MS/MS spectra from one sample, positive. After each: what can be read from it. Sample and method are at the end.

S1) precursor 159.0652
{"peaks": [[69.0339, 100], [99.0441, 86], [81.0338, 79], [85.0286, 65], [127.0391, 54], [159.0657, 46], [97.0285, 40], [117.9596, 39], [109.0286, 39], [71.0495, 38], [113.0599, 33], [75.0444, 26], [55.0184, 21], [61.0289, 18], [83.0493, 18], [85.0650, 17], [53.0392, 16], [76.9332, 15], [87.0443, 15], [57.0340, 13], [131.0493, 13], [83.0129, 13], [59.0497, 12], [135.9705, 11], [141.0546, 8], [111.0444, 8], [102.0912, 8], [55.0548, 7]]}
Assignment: Ion formula C7H11O4+; adduct and structure open. (p = 0.99). Retention time: 305 s.
Assigned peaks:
  m/z 53.0392 C4H5+
  m/z 55.0184 C3H3O+
  m/z 55.0548 C4H7+
  m/z 57.0340 C3H5O+
  m/z 59.0497 C3H7O+
  m/z 61.0289 C2H5O2+ (C5H6O2 lost)
  m/z 69.0339 C4H5O+ (C3H6O3 lost)
  m/z 71.0495 C4H7O+ (C3H4O3 lost)
  m/z 75.0444 C3H7O2+ (C4H4O2 lost)
  m/z 81.0338 C5H5O+ (C2H6O3 lost)
  m/z 83.0129 C4H3O2+ (C3H8O2 lost)
  m/z 83.0493 C5H7O+ (C2H4O3 lost)
  m/z 85.0286 C4H5O2+ (C3H6O2 lost)
  m/z 85.0650 C5H9O+ (C2H2O3 lost)
  m/z 87.0443 C4H7O2+ (C3H4O2 lost)
  m/z 97.0285 C5H5O2+ (C2H6O2 lost)
  m/z 99.0441 C5H7O2+ (C2H4O2 lost)
  m/z 109.0286 C6H5O2+ (CH6O2 lost)
  m/z 111.0444 C6H7O2+ (CH4O2 lost)
  m/z 113.0599 C6H9O2+ (CH2O2 lost)
  m/z 127.0391 C6H7O3+ (CH4O lost)
  m/z 141.0546 C7H9O3+ (H2O lost)
  m/z 159.0657 precursor

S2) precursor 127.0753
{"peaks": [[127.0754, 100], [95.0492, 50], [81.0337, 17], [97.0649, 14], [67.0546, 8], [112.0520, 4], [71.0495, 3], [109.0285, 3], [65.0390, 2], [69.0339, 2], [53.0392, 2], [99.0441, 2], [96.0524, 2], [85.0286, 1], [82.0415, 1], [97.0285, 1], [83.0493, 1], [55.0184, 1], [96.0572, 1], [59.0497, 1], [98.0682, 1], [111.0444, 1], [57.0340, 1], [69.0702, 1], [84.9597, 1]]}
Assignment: Ion formula C7H11O2+; adduct and structure open. (p = 1.00). Retention time: 308 s.
Assigned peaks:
  m/z 65.0390 C5H5+ (C2H6O2 lost)
  m/z 67.0546 C5H7+ (C2H4O2 lost)
  m/z 69.0339 C4H5O+ (C3H6O lost)
  m/z 71.0495 C4H7O+ (C3H4O lost)
  m/z 81.0337 C5H5O+ (C2H6O lost)
  m/z 95.0492 C6H7O+ (CH4O lost)
  m/z 97.0649 C6H9O+ (CH2O lost)
  m/z 127.0754 precursor

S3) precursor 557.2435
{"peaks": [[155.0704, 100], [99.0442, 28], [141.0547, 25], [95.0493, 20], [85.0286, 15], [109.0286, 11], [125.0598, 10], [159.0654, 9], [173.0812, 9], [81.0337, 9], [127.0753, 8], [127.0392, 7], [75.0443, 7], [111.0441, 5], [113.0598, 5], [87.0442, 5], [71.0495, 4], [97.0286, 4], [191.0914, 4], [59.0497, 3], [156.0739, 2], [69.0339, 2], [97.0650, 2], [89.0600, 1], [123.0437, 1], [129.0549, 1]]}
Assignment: Ion formula C23H41O15+; adduct and structure open. (p = 0.97). Retention time: 307 s.
Assigned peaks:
  m/z 71.0495 C4H7O+
  m/z 75.0443 C3H7O2+
  m/z 81.0337 C5H5O+
  m/z 85.0286 C4H5O2+
  m/z 87.0442 C4H7O2+
  m/z 95.0493 C6H7O+
  m/z 99.0442 C5H7O2+
  m/z 109.0286 C6H5O2+
  m/z 111.0441 C6H7O2+
  m/z 113.0598 C6H9O2+
  m/z 125.0598 C7H9O2+
  m/z 127.0392 C6H7O3+
  m/z 127.0753 C7H11O2+
  m/z 141.0547 C7H9O3+
  m/z 155.0704 C8H11O3+
  m/z 159.0654 C7H11O4+
  m/z 173.0812 C8H13O4+

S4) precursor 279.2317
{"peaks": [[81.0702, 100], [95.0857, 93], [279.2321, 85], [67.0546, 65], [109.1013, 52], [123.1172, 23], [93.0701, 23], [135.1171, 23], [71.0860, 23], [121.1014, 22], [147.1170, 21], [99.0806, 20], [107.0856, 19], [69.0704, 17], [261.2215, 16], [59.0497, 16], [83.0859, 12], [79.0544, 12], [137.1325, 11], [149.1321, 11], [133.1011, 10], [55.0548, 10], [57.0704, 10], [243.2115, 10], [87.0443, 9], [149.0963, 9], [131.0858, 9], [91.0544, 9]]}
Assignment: Ion formula C18H31O2+; adduct and structure open. Likely class: Fatty Acyls. (p = 1.00). Retention time: 309 s.
Assigned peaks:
  m/z 55.0548 C4H7+
  m/z 57.0704 C4H9+
  m/z 59.0497 C3H7O+
  m/z 67.0546 C5H7+
  m/z 69.0704 C5H9+
  m/z 71.0860 C5H11+
  m/z 79.0544 C6H7+
  m/z 81.0702 C6H9+
  m/z 83.0859 C6H11+
  m/z 87.0443 C4H7O2+
  m/z 91.0544 C7H7+
  m/z 93.0701 C7H9+
  m/z 95.0857 C7H11+
  m/z 99.0806 C6H11O+
  m/z 107.0856 C8H11+
  m/z 109.1013 C8H13+
  m/z 121.1014 C9H13+
  m/z 123.1172 C9H15+
  m/z 131.0858 C10H11+
  m/z 133.1011 C10H13+
  m/z 135.1171 C10H15+
  m/z 137.1325 C10H17+
  m/z 147.1170 C11H15+
  m/z 149.0963 C10H13O+
  m/z 149.1321 C11H17+
  m/z 243.2115 C18H27+ (2 H2O lost)
  m/z 261.2215 C18H29O+ (H2O lost)
  m/z 279.2321 precursor

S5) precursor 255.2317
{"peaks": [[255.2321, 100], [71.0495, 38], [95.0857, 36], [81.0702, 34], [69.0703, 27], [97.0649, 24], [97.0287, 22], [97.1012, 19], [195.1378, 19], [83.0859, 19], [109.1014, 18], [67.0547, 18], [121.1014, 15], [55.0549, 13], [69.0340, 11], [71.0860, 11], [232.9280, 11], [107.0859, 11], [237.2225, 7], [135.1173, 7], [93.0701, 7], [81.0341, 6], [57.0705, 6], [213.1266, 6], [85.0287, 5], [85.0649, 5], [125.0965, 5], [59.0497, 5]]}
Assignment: Ion formula C16H31O2+; adduct and structure open. (p = 1.00). Retention time: 307 s.
Assigned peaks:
  m/z 55.0549 C4H7+
  m/z 57.0705 C4H9+
  m/z 59.0497 C3H7O+
  m/z 67.0547 C5H7+
  m/z 69.0340 C4H5O+
  m/z 69.0703 C5H9+
  m/z 71.0495 C4H7O+
  m/z 71.0860 C5H11+
  m/z 81.0341 C5H5O+
  m/z 81.0702 C6H9+
  m/z 83.0859 C6H11+
  m/z 85.0287 C4H5O2+
  m/z 85.0649 C5H9O+
  m/z 93.0701 C7H9+
  m/z 95.0857 C7H11+
  m/z 97.0649 C6H9O+
  m/z 97.1012 C7H13+
  m/z 107.0859 C8H11+
  m/z 109.1014 C8H13+
  m/z 121.1014 C9H13+
  m/z 125.0965 C8H13O+
  m/z 135.1173 C10H15+
  m/z 237.2225 C16H29O+ (H2O lost)
  m/z 255.2321 precursor

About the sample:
Sample origin: Homo sapiens
MS platform: Q Exactive
Time: waking
Material: saliva
Extract: 80% methanol
Data set: SEED - Saliva Dataset
Tags: saliva, human, SEED
Repository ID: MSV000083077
